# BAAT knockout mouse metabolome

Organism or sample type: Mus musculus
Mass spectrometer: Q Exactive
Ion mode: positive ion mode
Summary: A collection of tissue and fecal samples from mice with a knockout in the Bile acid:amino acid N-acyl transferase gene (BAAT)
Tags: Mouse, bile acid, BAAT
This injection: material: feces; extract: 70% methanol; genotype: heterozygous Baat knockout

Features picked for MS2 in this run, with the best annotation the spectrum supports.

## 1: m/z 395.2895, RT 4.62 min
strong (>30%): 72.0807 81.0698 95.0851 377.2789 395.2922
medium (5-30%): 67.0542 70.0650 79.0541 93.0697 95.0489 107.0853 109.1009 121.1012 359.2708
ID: Unassigned.

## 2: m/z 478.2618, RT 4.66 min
strong (>30%): 126.0218 [C2H8NO3S+] 335.2369 [C24H31O+] 353.2473 [C24H33O2+] 478.2620 [C26H40NO5S+ precursor]
medium (5-30%): 93.0698 [C7H9+] 95.0853 [C7H11+] 105.0697 [C8H9+] 107.0854 [C8H11+] 119.0854 [C9H11+] 123.0802 [C8H11O+] 133.1010 [C10H13+] 208.0633 [C7H14NO4S+] 229.1584 [C16H21O+] 243.1736 [C17H23O+]
ID: Ion formula C26H40NO5S+; adduct and structure open. Estimated probability 0.99.

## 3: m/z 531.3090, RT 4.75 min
strong (>30%): 126.0218 [C2H8NO3S+] 335.2363 460.2506 [C26H38NO4S+] 478.2612 [C26H40NO5S+] 514.2828 [C26H44NO7S+]
medium (5-30%): 157.1008 [C12H13+] 183.1167 [C14H15+] 208.0642 [C7H14NO4S+] 209.1320 227.1428 [C16H19O+] 235.1479 317.2254 353.2474 496.2720 [C26H42NO6S+]
ID: Ion formula C26H47N2O7S+; adduct and structure open. Class: Steroids and steroid derivatives. Estimated probability 0.99.

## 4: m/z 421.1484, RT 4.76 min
strong (>30%): 179.0700 [C10H11O3+] 225.0752 [C11H13O5+]
medium (5-30%): 79.0541 [C6H7+] 81.0697 [C6H9+] 84.0806 91.0540 [C7H7+] 95.0492 [C6H7O+] 105.0697 [C8H9+] 107.0489 [C7H7O+] 137.0591 [C8H9O2+] 151.0388 [C8H7O3+] 151.0748 [C9H11O2+] 165.0543 [C9H9O3+] 225.0536 [C14H9O3+]
ID: Best formula C21H24O9 as [M+H]+; not identified further.

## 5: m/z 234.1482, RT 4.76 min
strong (>30%): 234.1484 [C14H20NO2+ precursor]
medium (5-30%): 59.0493 [C3H7O+] 137.0834 [C8H11NO+•] 147.0679 [C9H9NO+•] 148.0754 [C9H10NO+] 150.0910 [C9H12NO+] 176.1064 [C11H14NO+] 188.1067 [C12H14NO+] 192.1380 [C12H18NO+] 216.1379 [C14H18NO+]
weak (<5%): 122.0595 [C7H8NO+] 164.1065 [C10H14NO+] 201.1148 [C13H15NO+•] 204.1022 [C12H14NO2+]
ID: Ion formula C14H20NO2+; adduct and structure open. Estimated probability 0.97.

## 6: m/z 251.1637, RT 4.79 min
strong (>30%): 59.0492 [C3H7O+] 81.0334 [C5H5O+]
medium (5-30%): 67.0543 [C5H7+] 79.0540 [C6H7+] 81.0698 [C6H9+] 93.0698 [C7H9+] 95.0491 [C6H7O+] 95.0854 [C7H11+] 105.0695 [C8H9+] 117.0910 [C6H13O2+] 131.0854 [C10H11+] 145.1008 [C11H13+] 233.1533 [C15H21O2+] 251.1616 [C15H23O3+ precursor]
ID: Ion formula C15H23O3+; adduct and structure open. Estimated probability 1.00.

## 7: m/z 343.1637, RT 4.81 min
strong (>30%): 136.0755 [C8H10NO+] 343.1642 [C19H23N2O4+ precursor]
medium (5-30%): 164.0703 [C9H10NO2+] 180.1022 [C10H14NO2+] 210.1150 [C14H14N2+•] 211.1226 [C14H15N2+] 224.1299 [C15H16N2+•] 225.1380 [C15H17N2+] 239.1542 [C16H19N2+] 283.1424
weak (<5%): 81.0697 [C6H9+] 93.0697 [C7H9+] 265.1322 [C17H17N2O+] 269.1274 [C16H17N2O2+]
ID: Ion formula C19H23N2O4+; adduct and structure open. Possibly formed in the source. Estimated probability 0.90.

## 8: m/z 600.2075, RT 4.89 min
strong (>30%): 58.0653 140.1435 149.0599 [C9H9O2+] 329.1013 [C18H17O6+] 547.1588 [C30H27O10+] 565.1657
medium (5-30%): 121.0644 [C8H9O+] 137.0597 [C8H9O2+] 161.0595 [C10H9O2+] 195.0651 [C10H11O4+] 259.0951 [C15H15O4+] 301.1068 [C17H17O5+] 327.0856 [C18H15O6+] 529.1459
ID: Ion formula C30H34NO12+; adduct and structure open. Estimated probability 0.96.

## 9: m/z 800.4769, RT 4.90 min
strong (>30%): 81.0697 [C6H9+] 93.0697 [C7H9+] 95.0127 [C5H3O2+] 95.0854 [C7H11+] 105.0696 [C8H9+] 107.0854 [C8H11+] 109.1012 [C8H13+] 119.0854 [C9H11+] 121.1012 [C9H13+] 133.1013 [C10H13+] 141.0181 [C6H5O4+] 159.1163 [C12H15+] 421.3449 [C30H45O+] 439.3559 [C30H47O2+]
ID: Likely formula C41H66O14 ([M+NH4]+, ion C41H70NO14+). Estimated probability 0.98.

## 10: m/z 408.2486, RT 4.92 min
strong (>30%): 70.0651 [C4H8N+] 196.1329 [C11H18NO2+]
medium (5-30%): 81.0697 [C6H9+] 168.1381 [C10H18NO+] 213.1235 [C10H17N2O3+]
weak (<5%): 293.1854 313.1076 355.1176 373.1252
ID: Likely formula C21H33N3O5 ([M+H]+, ion C21H34N3O5+). Estimated probability 0.99.
Structure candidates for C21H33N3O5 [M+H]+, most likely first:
  CC(C)CCC(=O)N1CCCC1C(=O)N1CCCC1C(=O)N1CCCC1C(=O)O (in silico) 0.20
  something else 0.80

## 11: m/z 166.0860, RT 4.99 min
strong (>30%): 106.0650 [C7H8N+] 120.0806 [C8H10N+] 166.0860 [C9H12NO2+ precursor]
medium (5-30%): 93.0571 103.0539 [C8H7+] 107.0728 [C7H9N+•]
weak (<5%): 79.0540 [C6H7+] 84.0443 [C4H6NO+] 91.0607 92.8900 99.9691 131.0492 142.9662 148.0750 [C9H10NO+]
ID: Ion formula C9H12NO2+; adduct and structure open. Estimated probability 1.00.

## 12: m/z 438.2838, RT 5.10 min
strong (>30%): 85.0283 [C4H5O2+] 123.0439 [C7H7O2+] 438.2841 [C24H40NO6+ precursor]
medium (5-30%): 60.0809 [C3H10N+] 124.0390 [C6H6NO2+] 163.0752 [C10H11O2+] 277.1798 [C17H25O3+] 379.2099 [C21H31O6+]
weak (<5%): 57.0337 [C3H5O+] 67.0542 81.0695 [C6H9+] 95.0853 [C7H11+] 137.0594 144.1016
ID: Lipid: CAR 17:4;O2 (C24H39NO6, [M+H]+).

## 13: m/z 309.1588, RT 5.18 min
strong (>30%): 144.0805 [C10H10N+] 263.0808
medium (5-30%): 59.0493 [C3H7O+] 67.0541 [C5H7+] 81.0697 [C6H9+] 95.0853 [C7H11+] 107.0490 [C7H7O+] 161.1074 [C10H13N2+] 206.0840 [C14H10N2+•] 281.0917 291.1958 309.1602 [C19H21N2O2+ precursor]
weak (<5%): 205.0754 [C14H9N2+] 207.0913 [C14H11N2+]
ID: Likely formula C19H20N2O2 ([M+H]+, ion C19H21N2O2+). Class: Indoles and derivatives. Estimated probability 0.96.
Structure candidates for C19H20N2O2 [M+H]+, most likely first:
  3-(4-hydroxyphenyl)-N-[2-(1H-indol-3-yl)ethyl]propanamide, O=C(CCc1ccc(O)cc1)NCCc1c[nH]c2ccccc12 (in silico) 0.17
  something else 0.83

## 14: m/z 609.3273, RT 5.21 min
strong (>30%): 180.1016 [C10H14NO2+] 303.1695 [C17H23N2O3+]
medium (5-30%): 120.0805 [C8H10N+] 124.0755 [C7H10NO+] 136.0758 [C8H10NO+] 138.0912 [C8H12NO+] 164.0704 [C9H10NO2+] 287.1387 [C16H19N2O3+] 484.2438 [C26H34N3O6+]
weak (<5%): 96.0806 121.0885 182.0811 317.1490
ID: Likely formula C33H44N4O7 ([M+H]+, ion C33H45N4O7+). Class: Tetrapyrroles and derivatives. Estimated probability 0.95.
Structure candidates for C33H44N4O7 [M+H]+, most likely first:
  CCC1=C(C)C(Cc2[nH]c(Cc3[nH]c(CC4NC(=O)C(C)=C4CCO)c(C)c3CCC(=O)O)c(CCC(=O)O)c2C)NC1=O 0.30
  CC=C1C(=O)NC(Cc2[nH]c(Cc3[nH]c(=CC4NC(=O)C(C)C4CC)c(=CO)c3CCC(=O)O)c(CCC(=O)O)c2C)C1C 0.05
  something else 0.65

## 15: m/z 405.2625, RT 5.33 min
strong (>30%): 305.2256 [C23H29+] 323.2363 [C23H31O+] 351.2307 [C24H31O2+] 369.2412 [C24H33O3+] 387.2519 [C24H35O4+]
medium (5-30%): 81.0697 [C6H9+] 93.0698 [C7H9+] 95.0854 [C7H11+] 105.0696 [C8H9+] 107.0855 [C8H11+] 159.1161 [C12H15+] 195.1169 [C15H15+] 197.1325 [C15H17+] 333.2202 [C24H29O+]
ID: Likely formula C24H36O5 ([M+H]+, ion C24H37O5+). Class: Steroids and steroid derivatives. Estimated probability 0.83.
Structure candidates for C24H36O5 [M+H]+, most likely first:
  12alpha-hydroxy-3,7-diketocholanic acid, CC(CCC(=O)O)C1CCC2C3C(=O)CC4CC(=O)CCC4(C)C3CC(O)C12C 0.15
  3alpha,12alpha-Dihydroxy-6-oxo-5beta-chol-7-en-24-oic Acid, CC(CCC(=O)O)C1CCC2C3=CC(=O)C4CC(O)CCC4(C)C3CC(O)C21C 0.09
  6,7-diketolithocholic acid, CC(CCC(=O)O)C1CCC2C3C(=O)C(=O)C4CC(O)CCC4(C)C3CCC12C 0.04
  3alpha-Hydroxy-1,7-dioxo-5beta-cholan-24-oic Acid, CC(CCC(=O)O)C1CCC2C3C(=O)CC4CC(O)CC(=O)C4(C)C3CCC12C 0.04
  2beta,3beta-Dihydroxy-6-oxo-5alpha-chol-7-en-24-oic acid, CC(CCC(=O)O)C1CCC2C3=CC(=O)C4CC(O)C(O)CC4(C)C3CCC21C 0.03
  something else 0.65

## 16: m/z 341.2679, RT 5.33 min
strong (>30%): 69.0698 [C5H9+] 81.0698 [C6H9+] 93.0699 [C7H9+] 95.0853 [C7H11+] 107.0855 [C8H11+] 109.1010 [C8H13+] 121.1010 [C9H13+] 135.1165 [C10H15+] 305.2466 [C20H33O2+]
medium (5-30%): 67.0542 [C5H7+] 83.0853 [C6H11+] 111.0802 [C7H11O+] 149.1323 [C11H17+] 323.2574 [C20H35O3+]
ID: Ion formula C20H37O4+; adduct and structure open. Estimated probability 1.00.

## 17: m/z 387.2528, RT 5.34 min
strong (>30%): 81.0697 [C6H9+] 93.0696 [C7H9+] 95.0854 [C7H11+] 305.2271 323.2361 [C23H31O+] 351.2310 [C24H31O2+] 369.2416 [C24H33O3+] 387.2498 [C24H35O4+ precursor]
medium (5-30%): 67.0542 [C5H7+] 105.0697 [C8H9+] 107.0856 [C8H11+] 145.1016 [C11H13+] 159.1164 [C12H15+] 333.2199 [C24H29O+]
ID: Ion formula C24H35O4+; adduct and structure open. Estimated probability 0.99.

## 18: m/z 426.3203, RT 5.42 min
strong (>30%): 355.2618 [C24H35O2+] 373.2728 [C24H37O3+]
medium (5-30%): 79.0540 [C6H7+] 81.0697 [C6H9+] 93.0698 [C7H9+] 95.0853 [C7H11+] 105.0697 [C8H9+] 107.0854 [C8H11+] 119.0854 [C9H11+] 133.1008 [C10H13+] 145.1009 [C11H13+] 157.1007 [C12H13+] 159.1170 [C12H15+] 185.1323 [C14H17+]
ID: Ion formula C24H44NO5+; adduct and structure open. Class: Steroids and steroid derivatives. Estimated probability 1.00.

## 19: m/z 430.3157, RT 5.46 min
strong (>30%): 85.0283 [C4H5O2+] 430.3151 [C23H44NO6+ precursor]
medium (5-30%): 60.0809 [C3H10N+] 81.0697 [C6H9+] 95.0855 [C7H11+] 287.2212 [C16H31O4+]
weak (<5%): 57.0337 67.0542 69.0697 [C5H9+] 83.0853 93.0698 [C7H9+] 109.1009 121.1010 144.1020
ID: Level 3: CAR 16:1;O2 | C23H43NO6 | [M+H]+.

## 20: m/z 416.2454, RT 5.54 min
strong (>30%): 85.0282 [C4H5O2+] 416.2451 [C21H38NO5S+ precursor]
medium (5-30%): 55.0543 [C4H7+] 60.0808 [C3H10N+] 67.0542 [C5H7+] 69.0699 [C5H9+] 81.0697 [C6H9+] 86.0057 [C3H4NS+] 93.0697 [C7H9+] 95.0854 [C7H11+] 216.1053 [C10H18NO2S+] 230.1202 [C11H20NO2S+] 352.2305 [C20H34NO2S+] 370.2391 [C20H36NO3S+]
ID: Best ion formula, uncertain: C21H38NO5S+. Another ion of the same compound would help confirm this. Estimated probability 0.63.

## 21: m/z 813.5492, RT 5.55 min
strong (>30%): 335.2363 [C24H31O+] 353.2465 [C24H33O2+] 371.2570 [C24H35O3+] 389.2676 [C24H37O4+]
medium (5-30%): 95.0854 [C7H11+] 143.0851 [C11H11+] 145.1010 [C11H13+] 157.1012 [C12H13+] 183.1166 [C14H15+] 235.1476 [C18H19+] 245.1527 [C16H21O2+] 271.1685 [C18H23O2+] 317.2260 [C24H29+] 407.2786 [C24H39O5+]
ID: Ion formula C48H77O10+; adduct and structure open. Class: Steroids and steroid derivatives. Estimated probability 1.00.

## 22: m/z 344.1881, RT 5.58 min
strong (>30%): 81.0698 [C6H9+] 95.0853 [C7H11+] 222.1848 [C14H24NO+] 223.1691 [C14H23O2+] 239.1463 [C14H23OS+] 344.1879 [C17H30NO4S+ precursor]
medium (5-30%): 57.0700 [C4H9+] 67.0542 [C5H7+] 69.0698 [C5H9+] 71.0854 [C5H11+] 79.0541 [C6H7+] 93.0698 [C7H9+] 139.0208 [C7H7OS+] 155.1430 [C10H19O+]
ID: Likely formula C17H29NO4S ([M+H]+, ion C17H30NO4S+). Class: Carboxylic acids and derivatives. Estimated probability 0.76.

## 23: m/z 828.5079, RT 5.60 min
strong (>30%): 85.0283 [C4H5O2+] 97.0283 [C5H5O2+] 175.0599 [C7H11O5+]
medium (5-30%): 69.0334 [C4H5O+] 81.0333 [C5H5O+] 95.0853 [C7H11+] 109.0284 [C6H5O2+] 115.0388 [C5H7O3+] 127.0388 [C6H7O3+] 145.0493 [C6H9O4+] 157.0496 [C7H9O4+] 205.0705 [C8H13O6+] 439.3566 [C30H47O2+] 457.3661 [C30H49O3+]
ID: Likely formula C43H70O14 ([M+NH4]+, ion C43H74NO14+). Estimated probability 0.94.

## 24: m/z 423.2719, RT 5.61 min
strong (>30%): 95.0853 [C7H11+] 405.2625 [C24H37O5+]
medium (5-30%): 67.0541 [C5H7+] 81.0698 [C6H9+] 93.0697 [C7H9+] 105.0697 [C8H9+] 107.0855 [C8H11+] 110.0598 119.0853 [C9H11+] 121.1010 [C9H13+] 145.1010 [C11H13+] 159.1170 [C12H15+] 341.2463 [C23H33O2+] 423.2722 [C24H39O6+ precursor]
ID: Level 3: related to the [M+H-H2O]+ ion of cholic acid, CC(CCC(=O)O)C1CCC2C3C(O)CC4CC(O)CCC4(C)C3CC(O)C12C, with +O2 (+31.9898 Da). Ion formula C24H39O6+. The formula is firmer than the structure.

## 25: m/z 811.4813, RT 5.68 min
strong (>30%): 69.0334 [C4H5O+] 85.0283 [C4H5O2+] 95.0854 [C7H11+] 97.0283 [C5H5O2+] 109.0283 [C6H5O2+] 127.0389 [C6H7O3+] 145.0494 [C6H9O4+] 205.0704 [C8H13O6+] 457.3665 [C30H49O3+]
medium (5-30%): 81.0334 [C5H5O+] 107.0854 [C8H11+] 187.0600 [C8H11O5+] 421.3477 439.3571 [C30H47O2+]
ID: Likely formula C43H70O14 ([M+H]+, ion C43H71O14+). Class: Prenol lipids. Estimated probability 0.98.

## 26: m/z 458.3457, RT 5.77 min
strong (>30%): 85.0283 [C4H5O2+] 458.3465 [C25H48NO6+ precursor]
medium (5-30%): 60.0809 [C3H10N+] 81.0697 [C6H9+] 95.0854 [C7H11+] 315.2528 [C18H35O4+]
weak (<5%): 67.0541 69.0698 [C5H9+] 93.0697 107.0854 [C8H11+] 109.1008 121.1008 135.1167 144.1027 [C7H14NO2+]
ID: Lipid: CAR 18:1;O2 (C25H47NO6, [M+H]+).

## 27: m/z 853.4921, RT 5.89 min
strong (>30%): 81.0333 [C5H5O+] 97.0283 [C5H5O2+] 109.0283 [C6H5O2+] 127.0388 [C6H7O3+] 187.0598 [C8H11O5+] 247.0807 [C10H15O7+]
medium (5-30%): 53.0387 [C4H5+] 69.0334 [C4H5O+] 85.0282 [C4H5O2+] 95.0854 [C7H11+] 99.0439 [C5H7O2+] 107.0853 [C8H11+] 169.0495 [C8H9O4+] 457.3669 [C30H49O3+]
ID: Likely formula C45H72O15 ([M+H]+, ion C45H73O15+). Estimated probability 0.96.

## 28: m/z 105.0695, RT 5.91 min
strong (>30%): 105.0697 [C8H9+ precursor]
medium (5-30%): 79.0541 [C6H7+] 95.0489 103.0541
weak (<5%): 51.0231 53.0388 [C4H5+] 54.9597 66.0811 77.0382 [C6H5+] 81.0337
ID: Ion formula C8H9+; adduct and structure open. Estimated probability 1.00.

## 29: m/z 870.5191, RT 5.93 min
strong (>30%): 81.0333 [C5H5O+] 85.0283 [C4H5O2+] 97.0282 [C5H5O2+] 109.0283 [C6H5O2+] 127.0388 [C6H7O3+] 187.0598 [C8H11O5+] 247.0804 [C10H15O7+]
medium (5-30%): 53.0388 [C4H5+] 69.0335 [C4H5O+] 99.0437 [C5H7O2+] 169.0495 [C8H9O4+] 175.0597 [C7H11O5+] 205.0700 [C8H13O6+] 229.0699 [C10H13O6+]
ID: Likely formula C45H72O15 ([M+NH4]+, ion C45H76NO15+). Class: Prenol lipids. Estimated probability 0.92.

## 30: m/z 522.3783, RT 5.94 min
strong (>30%): 85.0282 [C4H5O2+] 123.0438 [C7H7O2+] 522.3778 [C30H52NO6+ precursor]
medium (5-30%): 60.0809 [C3H10N+] 361.2727 [C23H37O3+]
weak (<5%): 57.0336 [C3H5O+] 67.0541 81.0698 95.0854 [C7H11+] 111.0439 137.0596 144.1016 163.0748 463.3032 [C27H43O6+]
ID: Likely formula C30H51NO6 ([M+H]+, ion C30H52NO6+). Class: Fatty Acyls. Estimated probability 0.98.
Structure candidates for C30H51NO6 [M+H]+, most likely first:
  C[N+](C)(C)CC(CC(=O)[O-])OC(=O)CCCCCCCCCCCCCCCCc1cc(O)cc(O)c1 (in silico) 0.18
  CC(CCCCCCCCCCCCCCc1cc(O)cc(O)c1)C(=O)OC(CC(=O)[O-])C[N+](C)(C)C (in silico) 0.03
  something else 0.79
